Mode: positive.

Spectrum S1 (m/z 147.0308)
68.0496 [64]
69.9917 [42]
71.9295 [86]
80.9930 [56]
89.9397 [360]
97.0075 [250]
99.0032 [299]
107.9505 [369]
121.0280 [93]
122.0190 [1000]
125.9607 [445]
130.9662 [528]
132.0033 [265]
No confident match or formula. Elutes at 4.2 min.

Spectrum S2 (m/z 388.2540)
89.0596 [1000] (C4H9O2+ from *CCOCCO)
110.0792 [43]
133.0861 [597] (C6H13O3+ from *CCOCCOCCO)
149.1439 [48]
177.1120 [216] (C8H17O4+ from *CCOCCOCCOCCO)
371.2248 [86]
373.1349 [48]
Best structure, with high confidence: Octaethylene glycol, OCCOCCOCCOCCOCCOCCOCCOCCO (C16H34O9, [M+NH4]+). Class: Organooxygen compounds. Estimated probability 0.90. Elutes at 3.7 min.
Possible structures for C16H34O9 [M+NH4]+ (probability): Octaethylene glycol, OCCOCCOCCOCCOCCOCCOCCOCCO 90%; none of these 10%

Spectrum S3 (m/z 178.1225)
58.0656 [235] (C3H8N+)
72.9372 [25]
88.0215 [146]
91.0540 [116] (C7H7+ loss of C4H9NO)
96.9375 [43]
102.9482 [81]
119.0492 [519] (C8H7O+ loss of C3H9N)
131.9742 [74]
132.9589 [28]
132.9689 [21]
140.9515 [35]
149.9847 [21]
155.9745 [252]
178.1224 [1000] (C11H16NO+ precursor)
The ion is C11H16NO+. Estimated probability 0.97. Elutes at 3.2 min.
Possible structures for C11H16NO [M]+ (probability): (2-formylphenyl)methyl-trimethylazanium, C[N+](C)(C)Cc1ccccc1C=O 29%; (3-formylphenyl)methyl-trimethylazanium, C[N+](C)(C)Cc1cccc(C=O)c1 23%; trimethyl(phenacyl)azanium, C[N+](C)(C)CC(=O)c1ccccc1 12%; (4-formylphenyl)methyl-trimethylazanium, C[N+](C)(C)Cc1ccc(C=O)cc1 4%; none of these 32%

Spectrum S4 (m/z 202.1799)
61.0400 [62]
84.9595 [43]
86.0964 [54] (C5H12N+)
87.0553 [55]
89.0345 [56]
99.0808 [33] (C6H11O+)
100.1120 [273] (C6H14N+)
114.1276 [64] (C7H16N+ loss of C4H8O2)
125.0961 [50] (C8H13O+ loss of C3H11NO)
142.1225 [148] (C8H16NO+ loss of C3H8O)
142.1589 [721] (C9H20N+ loss of C2H4O2)
202.1799 [1000] (C11H24NO2+ precursor)
Ion C11H24NO2+, likely [M+H]+ of C11H23NO2; structure open. Estimated probability 0.99. Elutes at 3.4 min.

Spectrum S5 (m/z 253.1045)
109.8941 [62]
111.0805 [126] (C7H11O+)
193.0833 [469] (C9H14NaO3+ loss of C2H4O2)
253.1035 [1000] (C11H18NaO5+ precursor)
The ion is C11H18NaO5+. Estimated probability 0.91. Elutes at 4.6 min.

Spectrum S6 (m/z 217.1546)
60.0448 [333] (C2H6NO+)
61.0401 [110]
71.0858 [901] (C5H11+)
74.0601 [74] (C3H8NO+)
79.0544 [56] (C6H7+)
85.0397 [290] (C3H5N2O+)
87.0552 [965] (C3H7N2O+)
99.0803 [790] (C6H11O+)
111.0441 [107] (C6H7O2+)
114.1279 [53] (C7H16N+)
127.0749 [50] (C7H11O2+ loss of C3H10N2O)
128.9507 [68]
142.1224 [1000] (C8H16NO+ loss of C2H5NO2)
155.0702 [203]
157.1219 [446] (C9H17O2+ loss of CH4N2O)
168.1018 [183] (C9H14NO2+ loss of CH7NO)
173.0810 [209]
176.9720 [278]
194.9441 [252]
194.9814 [56]
217.1546 [726] (C10H21N2O3+ precursor)
Ion C10H21N2O3+, likely [M+H]+ of C10H20N2O3; structure open. Estimated probability 0.92. Elutes at 4.1 min.

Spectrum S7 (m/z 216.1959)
100.1120 [292] (C6H14N+)
142.1590 [1000] (C9H20N+ loss of C3H6O2)
151.9377 [97]
157.0262 [69]
216.1958 [679] (C12H26NO2+ precursor)
Ion C12H26NO2+, likely [M+H]+ of C12H25NO2; structure open. Class: Carboxylic acids and derivatives. Estimated probability 0.97. Elutes at 4.0 min.
Possible structures for C12H25NO2 [M+H]+ (probability): 3-(dibutylamino)-2-methylpropanoic acid, CCCCN(CCCC)CC(C)C(=O)O 10%; none of these 90%

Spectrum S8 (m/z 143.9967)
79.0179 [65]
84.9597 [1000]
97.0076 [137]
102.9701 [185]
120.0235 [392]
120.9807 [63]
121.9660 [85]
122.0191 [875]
Unknown. Elutes at 3.1 min.

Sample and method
Source given for the study: food fermentation metagenome
MS platform: Q Exactive
Study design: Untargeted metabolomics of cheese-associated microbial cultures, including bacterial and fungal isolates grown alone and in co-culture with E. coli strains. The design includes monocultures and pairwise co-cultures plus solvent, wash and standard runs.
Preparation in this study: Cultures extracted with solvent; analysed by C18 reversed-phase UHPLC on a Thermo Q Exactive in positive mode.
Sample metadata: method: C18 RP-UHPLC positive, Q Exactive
Study: cheese cultures - Jan 2018
Tags: cheese, bacteria, fungi, untargeted
Accession: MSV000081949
